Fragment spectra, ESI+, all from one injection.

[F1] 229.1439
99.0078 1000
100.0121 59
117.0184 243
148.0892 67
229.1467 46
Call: C12H21O4+; most likely C12H20O4 as [M+H]+. No structure assigned. Eluted at 5.1 min.
Annotated peaks: 117.0184 C4H5O4+ | 99.0078 C4H3O3+
Chance of each structure for C12H20O4 [M+H]+: bis(2-methylpropyl) (E)-but-2-enedioate, CC(C)COC(=O)C=CC(=O)OCC(C)C 30% | Dibutyl maleate, CCCCOC(=O)C=CC(=O)OCCCC 29% | bis(2-methylpropyl) 2-methylidenepropanedioate, C=C(C(=O)OCC(C)C)C(=O)OCC(C)C 5% | none of these 36%

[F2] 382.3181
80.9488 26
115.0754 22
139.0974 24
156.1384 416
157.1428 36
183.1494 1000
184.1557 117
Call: Composition C20H40N5O2+; not identified further. Another ion of the same compound would help confirm this. Eluted at 2.9 min.
Annotated peaks: 183.1494 C10H19N2O+ | 156.1384 C9H18NO+

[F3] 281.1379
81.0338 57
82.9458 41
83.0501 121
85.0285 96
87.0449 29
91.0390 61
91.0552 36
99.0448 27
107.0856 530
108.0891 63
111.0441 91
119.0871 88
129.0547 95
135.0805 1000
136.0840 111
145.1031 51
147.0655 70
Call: Composition C15H21O5+; not identified further. Eluted at 4.8 min.
Annotated peaks: 147.0655 C6H11O4+ | 135.0805 C9H11O+ | 129.0547 C6H9O3+ | 111.0441 C6H7O2+ | 107.0856 C8H11+ | 91.0390 C3H7O3+ | 85.0285 C4H5O2+ | 83.0501 C5H7O+ | 81.0338 C5H5O+
Chance of each structure for C15H22O6 [M+H-H2O]+: Cc1ccc(C2OC(CO)C(O)C(C(O)CO)O2)cc1C 9% | Cc1ccc(C2OCC(O)C(C(O)C(O)CO)O2)c(C)c1 5% | none of these 86%

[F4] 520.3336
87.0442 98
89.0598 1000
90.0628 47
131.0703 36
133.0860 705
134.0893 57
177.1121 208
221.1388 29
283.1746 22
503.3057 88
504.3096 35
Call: [M+NH4]+ of undecaethylene glycol (C22H46O12); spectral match. OCCOCCOCCOCCOCCOCCOCCOCCOCCOCCOCCO. Eluted at 2.3 min.
Annotated peaks: 503.3057 C22H47O12+ | 221.1388 C10H21O5+ (*CCOCCOCCOCCOCCO) | 177.1121 C8H17O4+ (*CCOCCOCCOCCO) | 133.0860 C6H13O3+ (*CCOCCOCCO) | 131.0703 C6H11O3+ | 89.0598 C4H9O2+ (*CCOCCO) | 87.0442 C4H7O2+

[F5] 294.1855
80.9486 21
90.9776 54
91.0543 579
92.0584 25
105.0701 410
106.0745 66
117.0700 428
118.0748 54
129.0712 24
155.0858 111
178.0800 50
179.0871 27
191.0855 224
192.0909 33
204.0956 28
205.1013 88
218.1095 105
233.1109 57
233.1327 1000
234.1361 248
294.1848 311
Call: Composition C20H24NO+; not identified further. Eluted at 3.9 min.
Annotated peaks: 294.1848 C20H24NO+ precursor | 233.1327 C18H17+ | 218.1095 C17H14+• | 205.1013 C16H13+ | 191.0855 C15H11+ | 155.0858 C12H11+ | 117.0700 C9H9+ | 105.0701 C8H9+ | 91.0543 C7H7+

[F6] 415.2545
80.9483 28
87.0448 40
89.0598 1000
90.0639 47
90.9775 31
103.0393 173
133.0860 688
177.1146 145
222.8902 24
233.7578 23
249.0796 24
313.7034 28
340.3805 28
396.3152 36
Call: Best structure, with high confidence: Nonaethylene glycol, OCCOCCOCCOCCOCCOCCOCCOCCOCCO (C18H38O10, [M+H]+). Class: Organooxygen compounds. Eluted at 2.1 min.
Annotated peaks: 133.0860 C6H13O3+ (*CCOCCOCCO) | 103.0393 C4H7O3+ | 89.0598 C4H9O2+ (*CCOCCO) | 87.0448 C4H7O2+
Chance of each structure for C18H38O10 [M+H]+: Nonaethylene glycol, OCCOCCOCCOCCOCCOCCOCCOCCOCCO 90% | none of these 10%

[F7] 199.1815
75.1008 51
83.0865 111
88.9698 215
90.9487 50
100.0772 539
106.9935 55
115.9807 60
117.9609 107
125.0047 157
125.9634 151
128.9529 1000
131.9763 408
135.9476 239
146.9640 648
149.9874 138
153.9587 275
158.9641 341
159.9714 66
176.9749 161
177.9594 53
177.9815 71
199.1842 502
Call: No annotation. Eluted at 4.7 min.

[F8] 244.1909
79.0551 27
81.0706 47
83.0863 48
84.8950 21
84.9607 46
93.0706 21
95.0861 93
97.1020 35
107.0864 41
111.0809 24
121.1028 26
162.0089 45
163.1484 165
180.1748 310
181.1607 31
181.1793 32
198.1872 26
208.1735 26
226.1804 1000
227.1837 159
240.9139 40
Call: C13H26NO3+; most likely C13H25NO3 as [M+H]+. No structure assigned. Eluted at 3.7 min.
Annotated peaks: 226.1804 C13H24NO2+ | 180.1748 C12H22N+ | 163.1484 C12H19+ | 107.0864 C8H11+ | 95.0861 C7H11+ | 83.0863 C6H11+ | 81.0706 C6H9+
Chance of each structure for C13H25NO3 [M+H]+: 13-amino-13-oxotridecanoic acid, NC(=O)CCCCCCCCCCCC(=O)O (in silico) 21% | none of these 79%

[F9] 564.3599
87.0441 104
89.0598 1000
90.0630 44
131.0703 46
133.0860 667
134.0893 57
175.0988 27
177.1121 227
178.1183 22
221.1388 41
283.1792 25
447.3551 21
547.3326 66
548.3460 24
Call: C24H50O13, seen as [M+NH4]+. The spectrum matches dodecaethylene glycol, OCCOCCOCCOCCOCCOCCOCCOCCOCCOCCOCCOCCO (MSI level 2). Eluted at 2.4 min.
Annotated peaks: 547.3326 C24H51O13+ | 221.1388 C10H21O5+ (*CCOCCOCCOCCOCCO) | 177.1121 C8H17O4+ (*CCOCCOCCOCCO) | 133.0860 C6H13O3+ (*CCOCCOCCO) | 131.0703 C6H11O3+ | 89.0598 C4H9O2+ (*CCOCCO) | 87.0441 C4H7O2+

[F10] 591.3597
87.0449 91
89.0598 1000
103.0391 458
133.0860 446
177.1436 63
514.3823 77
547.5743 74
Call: Best structure, with high confidence: HO-PEG13-OH, OCCOCCOCCOCCOCCOCCOCCOCCOCCOCCOCCOCCOCCO (C26H54O14, [M+H]+). Eluted at 2.5 min.
Annotated peaks: 133.0860 C6H13O3+ (*CCOCCOCCO) | 103.0391 C4H7O3+ | 89.0598 C4H9O2+ (*CCOCCO) | 87.0449 C4H7O2+
Chance of each structure for C26H54O14 [M+H]+: HO-PEG13-OH, OCCOCCOCCOCCOCCOCCOCCOCCOCCOCCOCCOCCOCCO 92% | none of these 8%

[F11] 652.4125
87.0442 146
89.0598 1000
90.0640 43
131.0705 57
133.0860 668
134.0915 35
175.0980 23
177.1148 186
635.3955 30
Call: Formula C28H58O15, ion [M+NH4]+. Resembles HO-PEG14-OH (OCCOCCOCCOCCOCCOCCOCCOCCOCCOCCOCCOCCOCCOCCO) but not peak for peak; possibly an isomer. Eluted at 2.5 min.
Annotated peaks: 177.1148 C11H15NO+• | 133.0860 C6H13O3+ | 131.0705 C6H11O3+ | 89.0598 C4H9O2+ | 87.0442 C4H7O2+

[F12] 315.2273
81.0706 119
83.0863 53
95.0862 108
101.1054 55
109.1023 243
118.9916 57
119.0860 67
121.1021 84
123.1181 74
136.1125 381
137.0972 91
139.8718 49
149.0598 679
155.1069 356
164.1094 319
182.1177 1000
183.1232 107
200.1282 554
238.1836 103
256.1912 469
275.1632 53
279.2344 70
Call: Composition C16H31N2O4+; not identified further. Eluted at 5.0 min.
Annotated peaks: 256.1912 C14H26NO3+ | 200.1282 C10H18NO3+ | 182.1177 C10H16NO2+ | 155.1069 C9H15O2+ | 149.0598 C9H9O2+ | 136.1125 C9H14N+ | 121.1021 C9H13+ | 119.0860 C9H11+ | 95.0862 C7H11+ | 83.0863 C6H11+ | 81.0706 C6H9+

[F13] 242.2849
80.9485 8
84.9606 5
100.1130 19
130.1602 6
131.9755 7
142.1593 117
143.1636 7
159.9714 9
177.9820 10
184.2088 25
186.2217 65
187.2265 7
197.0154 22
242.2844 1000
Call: Best structure, with high confidence: Tetrabutylammonium, CCCC[N+](CCCC)(CCCC)CCCC (C16H36N, [M]+). Eluted at 3.9 min.
Annotated peaks: 242.2844 C16H36N+ precursor | 186.2217 C12H28N+ | 142.1593 C9H20N+ | 100.1130 C6H14N+
Chance of each structure for C16H36N [M]+: Tetrabutylammonium, CCCC[N+](CCCC)(CCCC)CCCC 95% | none of these 5%

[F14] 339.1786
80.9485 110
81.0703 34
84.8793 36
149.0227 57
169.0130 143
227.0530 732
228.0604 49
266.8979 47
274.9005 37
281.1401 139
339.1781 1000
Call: C16H28NaO6+; most likely C16H28O6 as [M+Na]+. No structure assigned. Eluted at 4.9 min.
Annotated peaks: 339.1781 C16H28NaO6+ precursor | 227.0530 C8H12NaO6+ | 149.0227 C8H5O3+ | 81.0703 C6H9+

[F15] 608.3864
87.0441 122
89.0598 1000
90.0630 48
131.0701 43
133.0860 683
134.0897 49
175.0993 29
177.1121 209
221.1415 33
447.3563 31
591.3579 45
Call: [M+NH4]+ of C26H54O14. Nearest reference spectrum HO-PEG13-OH, OCCOCCOCCOCCOCCOCCOCCOCCOCCOCCOCCOCCOCCO; the fit is partial, so an isomer is as likely. Eluted at 2.4 min.
Annotated peaks: 177.1121 C8H17O4+ | 133.0860 C6H13O3+ | 89.0598 C4H9O2+ | 87.0441 C4H7O2+

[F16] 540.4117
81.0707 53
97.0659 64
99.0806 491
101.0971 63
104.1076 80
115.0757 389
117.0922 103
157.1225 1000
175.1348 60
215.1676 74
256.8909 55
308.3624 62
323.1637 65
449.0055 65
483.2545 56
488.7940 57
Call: C27H58NO9+; most likely C27H54O9 as [M+NH4]+. No structure assigned. Eluted at 5.0 min.
Annotated peaks: 157.1225 C9H17O2+ | 115.0757 C6H11O2+ | 101.0971 C6H13O+ | 99.0806 C6H11O+ | 81.0707 C6H9+
Chance of each structure for C27H54O9 [M+NH4]+: C=CCOCC(C)OCC(C)OCC(C)OCC(C)OCC(C)OCC(C)OCC(C)OCC(C)O (in silico) 20% | none of these 80%

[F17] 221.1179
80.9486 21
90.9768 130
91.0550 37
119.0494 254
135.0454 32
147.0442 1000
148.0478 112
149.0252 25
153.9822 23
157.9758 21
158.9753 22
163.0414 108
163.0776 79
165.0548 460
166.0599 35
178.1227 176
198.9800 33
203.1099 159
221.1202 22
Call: C13H17O3+; most likely C13H16O3 as [M+H]+. No structure assigned. Eluted at 5.1 min.
Annotated peaks: 165.0548 C9H9O3+ | 147.0442 C9H7O2+ | 119.0494 C8H7O+
Chance of each structure for C13H16O3 [M+H]+: butyl (E)-3-(4-hydroxyphenyl)prop-2-enoate, CCCCOC(=O)C=Cc1ccc(O)cc1 12% | butan-2-yl (E)-3-(4-hydroxyphenyl)prop-2-enoate, CCC(C)OC(=O)C=Cc1ccc(O)cc1 5% | 3-(4-butoxyphenyl)prop-2-enoic acid, CCCCOc1ccc(C=CC(=O)O)cc1 4% | none of these 79%

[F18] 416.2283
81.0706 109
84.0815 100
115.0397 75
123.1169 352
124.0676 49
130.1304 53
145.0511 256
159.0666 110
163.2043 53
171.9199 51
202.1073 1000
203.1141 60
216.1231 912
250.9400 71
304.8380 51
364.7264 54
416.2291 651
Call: C20H34NO8+; most likely C20H33NO8 as [M+H]+. No structure assigned. Eluted at 2.2 min.
Annotated peaks: 416.2291 C20H34NO8+ precursor | 216.1231 C10H18NO4+ | 202.1073 C9H16NO4+ | 123.1169 C9H15+ | 115.0397 C5H7O3+ | 84.0815 C5H10N+ | 81.0706 C6H9+

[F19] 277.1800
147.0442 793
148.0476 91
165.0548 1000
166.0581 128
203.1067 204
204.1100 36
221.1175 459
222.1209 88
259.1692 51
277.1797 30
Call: Composition C17H25O3+; not identified further. Eluted at 5.1 min.
Annotated peaks: 277.1797 C17H25O3+ precursor | 259.1692 C17H23O2+ | 221.1175 C13H17O3+ | 203.1067 C13H15O2+ | 165.0548 C9H9O3+ | 147.0442 C9H7O2+

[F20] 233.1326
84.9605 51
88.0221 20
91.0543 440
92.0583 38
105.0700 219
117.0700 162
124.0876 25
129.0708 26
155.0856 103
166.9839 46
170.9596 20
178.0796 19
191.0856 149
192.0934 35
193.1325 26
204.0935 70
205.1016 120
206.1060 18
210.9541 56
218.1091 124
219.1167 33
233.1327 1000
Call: Composition C18H17+; not identified further. Eluted at 3.8 min.
Annotated peaks: 233.1327 C18H17+ precursor | 219.1167 C17H15+ | 218.1091 C17H14+• | 205.1016 C16H13+ | 204.0935 C16H12+• | 191.0856 C15H11+ | 155.0856 C12H11+ | 129.0708 C10H9+ | 117.0700 C9H9+ | 105.0700 C8H9+ | 91.0543 C7H7+

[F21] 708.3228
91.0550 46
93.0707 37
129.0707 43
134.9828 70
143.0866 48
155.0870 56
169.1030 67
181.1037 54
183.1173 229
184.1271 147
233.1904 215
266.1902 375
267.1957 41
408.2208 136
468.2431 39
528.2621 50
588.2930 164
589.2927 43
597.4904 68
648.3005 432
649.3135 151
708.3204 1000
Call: Best formula C39H43FN7O3P as [M+H]+; not identified further. Eluted at 4.9 min.

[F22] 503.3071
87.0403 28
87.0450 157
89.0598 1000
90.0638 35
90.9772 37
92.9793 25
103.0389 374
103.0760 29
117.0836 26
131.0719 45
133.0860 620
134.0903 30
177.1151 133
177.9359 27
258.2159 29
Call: Best structure, with high confidence: undecaethylene glycol, OCCOCCOCCOCCOCCOCCOCCOCCOCCOCCOCCO (C22H46O12, [M+H]+). Eluted at 2.3 min.
Annotated peaks: 133.0860 C6H13O3+ (*CCOCCOCCO) | 103.0389 C4H7O3+ | 89.0598 C4H9O2+ (*CCOCCO) | 87.0450 C4H7O2+
Chance of each structure for C22H46O12 [M+H]+: undecaethylene glycol, OCCOCCOCCOCCOCCOCCOCCOCCOCCOCCOCCO 97% | none of these 3%

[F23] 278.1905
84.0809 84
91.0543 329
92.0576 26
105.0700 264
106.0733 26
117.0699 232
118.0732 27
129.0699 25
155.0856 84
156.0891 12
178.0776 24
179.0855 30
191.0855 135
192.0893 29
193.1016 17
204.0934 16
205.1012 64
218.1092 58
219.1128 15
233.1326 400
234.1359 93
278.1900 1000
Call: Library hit: Amitriptyline; C20H23N; [M+H]+; CN(C)CCC=C1c2ccccc2CCc2ccccc21. Eluted at 3.8 min.
Annotated peaks: 278.1900 C20H24N+ precursor | 233.1326 C18H17+ | 218.1092 C17H14+• | 205.1012 C16H13+ (*C=C1c2ccccc2CCc2ccccc21) | 193.1016 C15H13+ | 191.0855 C15H11+ | 179.0855 C14H11+ | 155.0856 C12H11+ | 129.0699 C10H9+ | 117.0699 C9H9+ | 105.0700 C8H9+ | 91.0543 C7H7+ benzyl/tropylium | 84.0809 C5H10N+

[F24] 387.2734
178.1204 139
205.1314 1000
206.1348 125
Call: Composition C20H36N4NaO2+; not identified further. Eluted at 2.9 min.
Annotated peaks: 205.1314 C10H18N2NaO+ | 178.1204 C9H17NNaO+

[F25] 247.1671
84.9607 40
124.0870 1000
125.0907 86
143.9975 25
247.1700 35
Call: Composition C12H19N6+; not identified further. Eluted at 3.7 min.
Annotated peaks: 124.0870 C6H10N3+

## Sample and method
Sample origin: Zea mays
Acquired on: Q-Exactive
Preparation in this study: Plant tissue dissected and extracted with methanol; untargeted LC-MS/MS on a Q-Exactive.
Sample metadata: extract: methanol; material: corn plant tissue; treatment: untreated control
Data set: Corn-Bacillus Interaction V
Keywords: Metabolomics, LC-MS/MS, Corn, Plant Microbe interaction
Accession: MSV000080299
